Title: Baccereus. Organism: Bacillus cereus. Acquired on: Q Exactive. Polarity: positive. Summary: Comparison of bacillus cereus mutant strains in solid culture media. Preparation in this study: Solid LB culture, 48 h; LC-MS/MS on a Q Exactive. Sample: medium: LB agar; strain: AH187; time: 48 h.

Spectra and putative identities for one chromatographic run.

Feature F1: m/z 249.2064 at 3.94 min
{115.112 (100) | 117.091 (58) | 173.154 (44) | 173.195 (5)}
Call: Likely formula C13H28O4 ([M+H]+, ion C13H29O4+).
Annotated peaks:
- 173.154 C10H21O2+
- 117.091 C6H13O2+
- 115.112 C7H15O+
Candidates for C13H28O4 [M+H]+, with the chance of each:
- Tri(propylene glycol) butyl ether, CCCCOCC(C)OCC(C)OCC(C)O: 0.30
- 2-[2-(2-butoxypropoxy)propoxy]propan-1-ol, CCCCOC(C)COC(C)COC(C)CO: 0.08
- 1-[1-(2-butoxypropoxy)propan-2-yloxy]propan-2-ol, CCCCOC(C)COCC(C)OCC(C)O: 0.04
- other: 0.58

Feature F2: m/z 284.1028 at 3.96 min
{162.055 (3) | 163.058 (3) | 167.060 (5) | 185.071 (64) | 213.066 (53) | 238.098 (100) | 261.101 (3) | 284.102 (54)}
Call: Likely formula C15H13N3O3 ([M+H]+, ion C15H14N3O3+).
Annotated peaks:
- 284.102 C15H14N3O3+ (precursor)
- 238.098 C14H12N3O+
- 213.066 C12H9N2O2+
- 185.071 C11H9N2O+
- 167.060 C11H7N2+
Candidates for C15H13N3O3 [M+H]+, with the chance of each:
- 2-(9H-pyrido[3,4-b]indole-3-carbonylamino)propanoic acid, CC(NC(=O)c1cc2c(cn1)[nH]c1ccccc12)C(=O)O: 0.29
- CC(NC(=O)c1nccc2c1[nH]c1ccccc12)C(=O)O (in silico): 0.15
- other: 0.56

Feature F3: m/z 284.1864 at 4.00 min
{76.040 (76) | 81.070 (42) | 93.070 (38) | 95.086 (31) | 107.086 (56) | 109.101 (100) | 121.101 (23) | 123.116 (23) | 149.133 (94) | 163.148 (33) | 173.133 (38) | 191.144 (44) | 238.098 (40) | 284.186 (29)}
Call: Ion formula C15H26NO4+; adduct and structure open.
Annotated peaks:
- 284.186 C15H26NO4+ (precursor)
- 191.144 C13H19O+
- 173.133 C13H17+
- 163.148 C12H19+
- 149.133 C11H17+
- 123.116 C9H15+
- 121.101 C9H13+
- 109.101 C8H13+
- 107.086 C8H11+
- 95.086 C7H11+
- 93.070 C7H9+
- 81.070 C6H9+
- 76.040 C2H6NO2+

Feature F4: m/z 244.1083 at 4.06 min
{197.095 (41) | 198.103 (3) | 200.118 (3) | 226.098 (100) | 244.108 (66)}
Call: Likely formula C13H13N3O2 ([M+H]+, ion C13H14N3O2+).
Annotated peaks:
- 244.108 C13H14N3O2+ (precursor)
- 226.098 C13H12N3O+
- 197.095 C12H11N3+•
Candidates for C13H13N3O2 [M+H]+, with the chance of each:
- 2-[(4,6-dimethylpyrimidin-2-yl)amino]benzoic acid, Cc1cc(C)nc(Nc2ccccc2C(=O)O)n1: 0.13
- other: 0.87

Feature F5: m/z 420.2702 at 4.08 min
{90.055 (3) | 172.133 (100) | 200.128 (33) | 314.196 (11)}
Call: Best ion formula, uncertain: C19H38N3O7+.
Annotated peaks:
- 314.196 C16H28NO5+
- 200.128 C10H18NO3+
- 172.133 C9H18NO2+

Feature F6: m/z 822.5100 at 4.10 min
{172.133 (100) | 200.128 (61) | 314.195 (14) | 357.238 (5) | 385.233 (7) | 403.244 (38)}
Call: Not annotated.

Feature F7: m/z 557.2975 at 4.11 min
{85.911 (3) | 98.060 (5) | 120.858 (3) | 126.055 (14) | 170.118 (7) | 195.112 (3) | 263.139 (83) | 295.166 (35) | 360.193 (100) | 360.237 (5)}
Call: Likely formula C29H40N4O7 ([M+H]+, ion C29H41N4O7+).
Annotated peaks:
- 360.193 C19H26N3O4+
- 295.166 C15H23N2O4+
- 263.139 C14H19N2O3+
- 170.118 C9H16NO2+
- 126.055 C6H8NO2+
- 98.060 C5H8NO+

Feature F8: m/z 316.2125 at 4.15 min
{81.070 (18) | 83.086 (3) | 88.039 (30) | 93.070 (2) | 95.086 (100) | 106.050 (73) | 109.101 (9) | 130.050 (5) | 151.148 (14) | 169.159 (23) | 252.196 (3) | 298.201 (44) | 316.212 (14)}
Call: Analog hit: Ser-C11:0 | CCCCCCCCCCC(=O)NC(CO)C(=O)O | [M+H]+ | delta +42.0106 | +C2H2O. Formula C16H29NO5, [M+H]+. The scaffold is a hypothesis.
Annotated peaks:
- 316.212 C16H30NO5+ (precursor)
- 298.201 C16H28NO4+
- 252.196 C15H26NO2+
- 169.159 C11H21O+
- 130.050 C5H8NO3+
- 109.101 C8H13+
- 106.050 C3H8NO3+
- 95.086 C7H11+
- 88.039 C3H6NO2+
- 81.070 C6H9+

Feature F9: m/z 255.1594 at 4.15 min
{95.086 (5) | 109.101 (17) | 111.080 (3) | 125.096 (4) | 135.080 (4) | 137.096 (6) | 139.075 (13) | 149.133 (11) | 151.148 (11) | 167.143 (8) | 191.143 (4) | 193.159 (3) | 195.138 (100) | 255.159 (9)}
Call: Ion formula C14H23O4+; adduct and structure open.
Annotated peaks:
- 255.159 C14H23O4+ (precursor)
- 195.138 C12H19O2+
- 167.143 C11H19O+
- 151.148 C11H19+
- 149.133 C11H17+
- 139.075 C8H11O2+
- 137.096 C9H13O+
- 125.096 C8H13O+
- 109.101 C8H13+
- 95.086 C7H11+

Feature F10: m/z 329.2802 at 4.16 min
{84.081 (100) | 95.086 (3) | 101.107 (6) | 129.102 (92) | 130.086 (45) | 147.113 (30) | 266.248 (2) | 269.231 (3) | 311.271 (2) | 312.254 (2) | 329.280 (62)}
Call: Level 2: Lys-C12:0 | C18H36N2O3 | [M+H]+ | C(CCCCN)(NC(=O)CCCCCCCCCCC)C(=O)O Chain isomers are possible.
Annotated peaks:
- 329.280 C18H37N2O3+ (precursor)
- 312.254 C18H34NO3+
- 311.271 C18H35N2O2+
- 266.248 C17H32NO+
- 147.113 C6H15N2O2+
- 130.086 C6H12NO2+
- 129.102 C6H13N2O+
- 101.107 C5H13N2+
- 95.086 C7H11+
- 84.081 C5H10N+

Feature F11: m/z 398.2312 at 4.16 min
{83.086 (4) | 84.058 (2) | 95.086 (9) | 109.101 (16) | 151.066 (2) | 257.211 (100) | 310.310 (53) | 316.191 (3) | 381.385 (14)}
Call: [M+H]+ of LPE 12:0, C17H36NO7P (rule-based lipid annotation). Branching and the place of the chain on the backbone are not determined.
Annotated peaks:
- 257.211 C15H29O3+
- 109.101 C8H13+
- 95.086 C7H11+

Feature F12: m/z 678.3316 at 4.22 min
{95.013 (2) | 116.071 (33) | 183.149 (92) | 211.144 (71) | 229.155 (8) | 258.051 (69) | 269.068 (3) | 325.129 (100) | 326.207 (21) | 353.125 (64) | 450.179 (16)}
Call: No annotation.

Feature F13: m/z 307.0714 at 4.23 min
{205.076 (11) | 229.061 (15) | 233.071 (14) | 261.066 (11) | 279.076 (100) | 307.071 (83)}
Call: Likely formula C17H10N2O4 ([M+H]+, ion C17H11N2O4+).
Annotated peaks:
- 307.071 C17H11N2O4+ (precursor)
- 279.076 C16H11N2O3+
- 261.066 C16H9N2O2+
- 233.071 C15H9N2O+
- 205.076 C14H9N2+
Candidates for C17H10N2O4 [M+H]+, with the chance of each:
- O=C(O)c1cc2c([nH]c3ccccc32)c(C(=O)c2ccco2)n1 (in silico): 0.11
- 1-cyano-4-hydroxy-7-phenoxyisoquinoline-3-carboxylic acid, N#Cc1nc(C(=O)O)c(O)c2ccc(Oc3ccccc3)cc12: 0.06
- O=C(O)c1cc(=O)c2ccc3c(ccc4c(=O)cc[nH]c43)c2[nH]1: 0.05
- other: 0.78

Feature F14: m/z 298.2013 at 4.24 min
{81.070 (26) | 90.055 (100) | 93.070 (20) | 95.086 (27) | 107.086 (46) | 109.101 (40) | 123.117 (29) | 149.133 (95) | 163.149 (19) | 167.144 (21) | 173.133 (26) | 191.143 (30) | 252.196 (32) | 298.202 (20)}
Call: Ion formula C16H28NO4+; adduct and structure open.
Annotated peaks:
- 298.202 C16H28NO4+ (precursor)
- 252.196 C15H26NO2+
- 191.143 C13H19O+
- 173.133 C13H17+
- 167.144 C11H19O+
- 163.149 C12H19+
- 149.133 C11H17+
- 123.117 C9H15+
- 109.101 C8H13+
- 107.086 C8H11+
- 95.086 C7H11+
- 93.070 C7H9+
- 90.055 C3H8NO2+
- 81.070 C6H9+

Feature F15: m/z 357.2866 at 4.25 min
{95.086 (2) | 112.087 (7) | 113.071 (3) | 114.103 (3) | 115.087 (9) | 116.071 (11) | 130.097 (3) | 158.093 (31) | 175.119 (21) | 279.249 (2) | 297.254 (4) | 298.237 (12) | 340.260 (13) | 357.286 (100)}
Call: Level 2: Arg-C12:0 | C18H36N4O3 | [M+H]+ | CCCCCCCCCCCC(=O)NC(CCCN=C(N)N)C(=O)O Chain, branch and double-bond positions are not determined.
Annotated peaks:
- 357.286 C18H37N4O3+ (precursor)
- 340.260 C18H34N3O3+
- 298.237 C17H32NO3+
- 297.254 C17H33N2O2+
- 175.119 C6H15N4O2+
- 158.093 C6H12N3O2+
- 130.097 C5H12N3O+
- 116.071 C5H10NO2+
- 115.087 C5H11N2O+
- 114.103 C5H12N3+
- 113.071 C5H9N2O+
- 112.087 C5H10N3+
- 95.086 C7H11+

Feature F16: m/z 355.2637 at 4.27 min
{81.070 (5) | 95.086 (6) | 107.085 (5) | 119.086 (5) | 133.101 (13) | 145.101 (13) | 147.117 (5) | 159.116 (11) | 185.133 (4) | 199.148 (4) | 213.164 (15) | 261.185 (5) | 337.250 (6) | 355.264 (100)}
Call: Ion formula C24H35O2+; adduct and structure open.
Annotated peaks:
- 355.264 C24H35O2+ (precursor)
- 261.185 C17H25O2+
- 213.164 C16H21+
- 199.148 C15H19+
- 185.133 C14H17+
- 159.116 C12H15+
- 147.117 C11H15+
- 145.101 C11H13+
- 133.101 C10H13+
- 119.086 C9H11+
- 107.085 C8H11+
- 95.086 C7H11+
- 81.070 C6H9+

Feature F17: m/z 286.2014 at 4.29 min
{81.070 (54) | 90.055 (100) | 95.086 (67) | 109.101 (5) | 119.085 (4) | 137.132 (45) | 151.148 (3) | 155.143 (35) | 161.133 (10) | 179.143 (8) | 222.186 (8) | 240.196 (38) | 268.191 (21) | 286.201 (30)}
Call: Ion formula C15H28NO4+; adduct and structure open.
Annotated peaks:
- 286.201 C15H28NO4+ (precursor)
- 268.191 C15H26NO3+
- 240.196 C14H26NO2+
- 222.186 C14H24NO+
- 179.143 C12H19O+
- 161.133 C12H17+
- 155.143 C10H19O+
- 137.132 C10H17+
- 119.085 C9H11+
- 109.101 C8H13+
- 95.086 C7H11+
- 90.055 C3H8NO2+
- 81.070 C6H9+

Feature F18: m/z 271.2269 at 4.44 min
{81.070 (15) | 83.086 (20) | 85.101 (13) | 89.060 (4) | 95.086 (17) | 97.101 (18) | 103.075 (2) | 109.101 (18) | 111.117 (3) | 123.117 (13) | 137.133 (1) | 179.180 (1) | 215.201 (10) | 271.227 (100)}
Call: Ion formula C16H31O3+; adduct and structure open.
Annotated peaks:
- 271.227 C16H31O3+ (precursor)
- 215.201 C13H27O2+
- 179.180 C13H23+
- 137.133 C10H17+
- 123.117 C9H15+
- 111.117 C8H15+
- 109.101 C8H13+
- 103.075 C5H11O2+
- 97.101 C7H13+
- 95.086 C7H11+
- 85.101 C6H13+
- 83.086 C6H11+
- 81.070 C6H9+

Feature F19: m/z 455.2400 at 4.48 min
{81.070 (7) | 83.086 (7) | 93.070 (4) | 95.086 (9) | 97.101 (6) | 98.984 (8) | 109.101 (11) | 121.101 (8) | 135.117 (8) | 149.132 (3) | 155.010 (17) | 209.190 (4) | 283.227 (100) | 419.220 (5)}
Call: Lipid LPG 14:1 (C20H39O9P, [M+H]+); chains and positions are not fixed.
Annotated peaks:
- 419.220 C20H36O7P+
- 283.227 C17H31O3+
- 209.190 C14H25O+
- 155.010 C3H8O5P+
- 135.117 C10H15+
- 121.101 C9H13+
- 109.101 C8H13+
- 98.984 H4O4P+
- 97.101 C7H13+
- 95.086 C7H11+
- 93.070 C7H9+
- 83.086 C6H11+
- 81.070 C6H9+

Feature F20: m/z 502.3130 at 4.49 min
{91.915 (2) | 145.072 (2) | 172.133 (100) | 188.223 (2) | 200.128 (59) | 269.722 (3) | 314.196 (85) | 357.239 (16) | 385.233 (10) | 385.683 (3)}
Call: Ion formula C24H44N3O8+; adduct and structure open.
Annotated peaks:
- 385.233 C19H33N2O6+
- 357.239 C18H33N2O5+
- 314.196 C16H28NO5+
- 200.128 C10H18NO3+
- 172.133 C9H18NO2+
